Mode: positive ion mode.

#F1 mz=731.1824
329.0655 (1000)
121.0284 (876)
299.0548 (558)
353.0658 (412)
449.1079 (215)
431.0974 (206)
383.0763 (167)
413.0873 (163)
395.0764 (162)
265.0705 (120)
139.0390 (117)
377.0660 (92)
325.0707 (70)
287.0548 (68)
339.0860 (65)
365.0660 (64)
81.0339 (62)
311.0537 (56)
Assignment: C34H35O18+; most likely C34H34O18 as [M+H]+. No structure assigned. Likely class: Flavonoids. (p = 1.00). tR 2.3 min.
Assigned peaks: 81.0339 C5H5O+ | 121.0284 C7H5O2+ | 139.0390 C7H7O3+ | 265.0705 C13H13O6+ | 287.0548 C15H11O6+ | 299.0548 C16H11O6+ | 325.0707 C18H13O6+ | 329.0655 C17H13O7+ | 339.0860 C19H15O6+ | 353.0658 C19H13O7+ | 365.0660 C20H13O7+ | 377.0660 C21H13O7+ | 383.0763 C20H15O8+ | 395.0764 C21H15O8+ | 413.0873 C21H17O9+ | 431.0974 C21H19O10+ | 449.1079 C21H21O11+

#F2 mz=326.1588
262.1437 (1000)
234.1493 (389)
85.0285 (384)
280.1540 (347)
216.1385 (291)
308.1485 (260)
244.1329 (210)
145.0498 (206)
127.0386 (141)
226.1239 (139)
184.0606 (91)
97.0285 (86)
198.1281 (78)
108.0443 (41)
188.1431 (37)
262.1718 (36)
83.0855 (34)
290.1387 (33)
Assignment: C16H24NO6+; most likely C16H23NO6 as [M+H]+. No structure assigned. Likely class: Carboxylic acids and derivatives. (p = 0.95). tR 2.3 min.
Assigned peaks: 85.0285 C4H5O2+ | 97.0285 C5H5O2+ | 108.0443 C6H6NO+ | 127.0386 C6H7O3+ | 145.0498 C6H9O4+ | 184.0606 C8H10NO4+ | 198.1281 C14H16N+ | 216.1385 C14H18NO+ | 234.1493 C14H20NO2+ | 244.1329 C15H18NO2+ | 262.1437 C15H20NO3+ | 280.1540 C15H22NO4+ | 308.1485 C16H22NO5+
Chance of each structure for C16H23NO6 [M+H]+: O=Cc1ccc(CO)n1C(CCCCCCCC(=O)O)C(=O)O (in silico): 12% | CCCCCCC1=C(C)C(=O)N(C(CCC(=O)O)C(=O)O)C1=O: 7% | something else: 81%

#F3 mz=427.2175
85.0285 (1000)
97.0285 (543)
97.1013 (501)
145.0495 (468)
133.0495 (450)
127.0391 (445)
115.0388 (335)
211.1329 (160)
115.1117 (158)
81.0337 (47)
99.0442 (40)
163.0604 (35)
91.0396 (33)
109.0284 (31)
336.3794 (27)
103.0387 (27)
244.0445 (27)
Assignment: C18H35O11+; most likely C18H34O11 as [M+H]+. No structure assigned. Likely class: Fatty Acyls. (p = 0.97). tR 2.3 min.
Assigned peaks: 81.0337 C5H5O+ | 85.0285 C4H5O2+ | 97.0285 C5H5O2+ | 97.1013 C7H13+ | 115.0388 C5H7O3+ | 115.1117 C7H15O+ | 127.0391 C6H7O3+ | 133.0495 C5H9O4+ | 145.0495 C6H9O4+ | 211.1329 C12H19O3+

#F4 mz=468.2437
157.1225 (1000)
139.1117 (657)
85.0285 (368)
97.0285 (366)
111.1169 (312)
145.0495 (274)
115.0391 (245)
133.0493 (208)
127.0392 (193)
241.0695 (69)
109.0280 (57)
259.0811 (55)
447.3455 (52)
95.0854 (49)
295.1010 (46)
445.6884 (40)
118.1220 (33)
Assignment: C20H38NO11+; most likely C20H34O11 as [M+NH4]+. No structure assigned. (p = 0.98). tR 2.3 min.
Assigned peaks: 85.0285 C4H5O2+ | 95.0854 C7H11+ | 97.0285 C5H5O2+ | 109.0280 C6H5O2+ | 111.1169 C8H15+ | 115.0391 C5H7O3+ | 127.0392 C6H7O3+ | 133.0493 C5H9O4+ | 139.1117 C9H15O+ | 145.0495 C6H9O4+ | 157.1225 C9H17O2+

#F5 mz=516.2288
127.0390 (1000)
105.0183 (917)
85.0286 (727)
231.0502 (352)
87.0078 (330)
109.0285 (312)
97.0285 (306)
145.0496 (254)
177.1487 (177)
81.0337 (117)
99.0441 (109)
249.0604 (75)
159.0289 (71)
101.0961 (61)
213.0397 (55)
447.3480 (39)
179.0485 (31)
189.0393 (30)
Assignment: C20H38NO14+; most likely C20H34O14 as [M+NH4]+. No structure assigned. (p = 0.99). tR 2.3 min.
Assigned peaks: 81.0337 C5H5O+ | 85.0286 C4H5O2+ | 87.0078 C3H3O3+ | 97.0285 C5H5O2+ | 99.0441 C5H7O2+ | 101.0961 C6H13O+ | 105.0183 C3H5O4+ | 109.0285 C6H5O2+ | 127.0390 C6H7O3+ | 145.0496 C6H9O4+ | 159.0289 C6H7O5+ | 177.1487 C9H21O3+ | 213.0397 C9H9O6+ | 231.0502 C9H11O7+ | 249.0604 C9H13O8+

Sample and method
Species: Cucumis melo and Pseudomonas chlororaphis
MS platform: Q Exactive
Preparation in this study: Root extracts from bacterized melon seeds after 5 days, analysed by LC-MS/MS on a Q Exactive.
Run details: strain: FZB42; material: seed root; setting: root position: inicio; time: 5 days
Project: Bacterized roots 3
